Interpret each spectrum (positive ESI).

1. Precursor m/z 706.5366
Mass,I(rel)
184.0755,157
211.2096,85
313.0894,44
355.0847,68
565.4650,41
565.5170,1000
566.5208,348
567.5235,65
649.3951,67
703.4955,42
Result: The ion is C38H77NO8P+. Retention time: 8.8 min.
Peak formulas, by exact mass: 184.0755 = C12H10NO+; 565.5170 = C36H69O4+

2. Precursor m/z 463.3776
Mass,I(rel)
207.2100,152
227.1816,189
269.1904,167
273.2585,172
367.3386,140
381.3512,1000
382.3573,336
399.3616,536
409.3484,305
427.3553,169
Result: The ion is C29H51O4+. Class: Steroids and steroid derivatives. Retention time: 9.0 min.
Peak formulas, by exact mass: 207.2100 = C15H27+; 273.2585 = C20H33+; 381.3512 = C28H45+ (loss of CH6O4); 399.3616 = C28H47O+ (loss of CH2O2 + H2O); 427.3553 = C29H47O2+ (loss of 2 H2O)

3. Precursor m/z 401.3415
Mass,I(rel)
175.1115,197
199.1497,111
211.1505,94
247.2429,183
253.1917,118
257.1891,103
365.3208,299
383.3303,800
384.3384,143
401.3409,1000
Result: The ion is C27H45O2+. Class: Steroids and steroid derivatives. Retention time: 9.0 min.
Peak formulas, by exact mass: 175.1115 = C12H15O+; 247.2429 = C18H31+; 257.1891 = C18H25O+; 365.3208 = C27H41+ (loss of 2 H2O); 383.3303 = C27H43O+ (loss of H2O); 384.3384 = C27H44O+•; 401.3409 = precursor
Structure candidates for C27H44O2 [M+H]+, most likely first: alfacalcidol, C=C1C(=CC=C2CCCC3(C)C2CCC3C(C)CCCC(C)C)CC(O)CC1O: 46%; Calcidiol, C=C1CCC(O)CC1=CC=C1CCCC2(C)C1CCC2C(C)CCCC(C)(C)O: 14%; cholesta-5,7-dien-3beta,25-diol, CC(CCCC(C)(C)O)C1CCC2C3=CC=C4CC(O)CCC4(C)C3CCC21C: 8%; something else: 32%

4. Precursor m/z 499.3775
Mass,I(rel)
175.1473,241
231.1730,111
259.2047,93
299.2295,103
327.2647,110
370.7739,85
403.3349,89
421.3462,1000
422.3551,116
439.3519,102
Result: The ion is C32H51O4+. Retention time: 9.0 min.
Peak formulas, by exact mass: 175.1473 = C13H19+; 259.2047 = C18H27O+; 403.3349 = C30H43+ (loss of C2H8O4); 421.3462 = C30H45O+ (loss of C2H6O3); 422.3551 = C30H46O+•

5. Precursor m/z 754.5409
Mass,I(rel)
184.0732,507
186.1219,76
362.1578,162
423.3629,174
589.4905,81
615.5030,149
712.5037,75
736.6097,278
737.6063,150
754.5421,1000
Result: Fragments are those of a phosphatidylcholine. Mass fits PC 34:4, C42H76NO8P, as [M+H]+. Only the total of carbons and double bonds is known. Retention time: 9.2 min.
Peak formulas, by exact mass: 184.0732 = C5H15NO4P+; 423.3629 = C30H47O+; 712.5037 = C40H73O8P+•; 754.5421 = precursor

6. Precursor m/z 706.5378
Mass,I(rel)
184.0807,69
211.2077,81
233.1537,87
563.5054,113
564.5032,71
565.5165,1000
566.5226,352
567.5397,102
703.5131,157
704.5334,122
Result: Lipid: PE 33:0 (C38H76NO8P, [M+H]+). Retention time: 9.4 min.
Peak formulas, by exact mass: 233.1537 = C15H21O2+; 563.5054 = C36H67O4+; 565.5165 = C36H69O4+

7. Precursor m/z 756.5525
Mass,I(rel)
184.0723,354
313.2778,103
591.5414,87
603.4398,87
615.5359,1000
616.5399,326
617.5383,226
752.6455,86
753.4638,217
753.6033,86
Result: The ion is C42H79NO8P+. Class: Glycerophospholipids. Retention time: 9.8 min.
Peak formulas, by exact mass: 184.0723 = C5H15NO4P+; 603.4398 = C33H64O7P+; 615.5359 = C40H71O4+

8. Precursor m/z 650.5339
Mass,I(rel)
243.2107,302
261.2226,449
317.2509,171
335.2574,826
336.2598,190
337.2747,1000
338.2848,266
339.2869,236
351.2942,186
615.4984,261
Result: The ion is C39H72NO6+. Retention time: 9.9 min.
Peak formulas, by exact mass: 243.2107 = C18H27+; 335.2574 = C21H35O3+; 337.2747 = C21H37O3+; 338.2848 = C24H36N+; 615.4984 = C39H67O5+ (loss of H2O + NH3)

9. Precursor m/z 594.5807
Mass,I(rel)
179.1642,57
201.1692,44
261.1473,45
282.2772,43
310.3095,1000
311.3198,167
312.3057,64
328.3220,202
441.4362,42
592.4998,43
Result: The ion is C38H76NO3+. Retention time: 10.5 min.
Peak formulas, by exact mass: 310.3095 = C20H40NO+; 328.3220 = C20H42NO2+

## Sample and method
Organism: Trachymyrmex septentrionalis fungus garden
Instrument: maXis
Sample: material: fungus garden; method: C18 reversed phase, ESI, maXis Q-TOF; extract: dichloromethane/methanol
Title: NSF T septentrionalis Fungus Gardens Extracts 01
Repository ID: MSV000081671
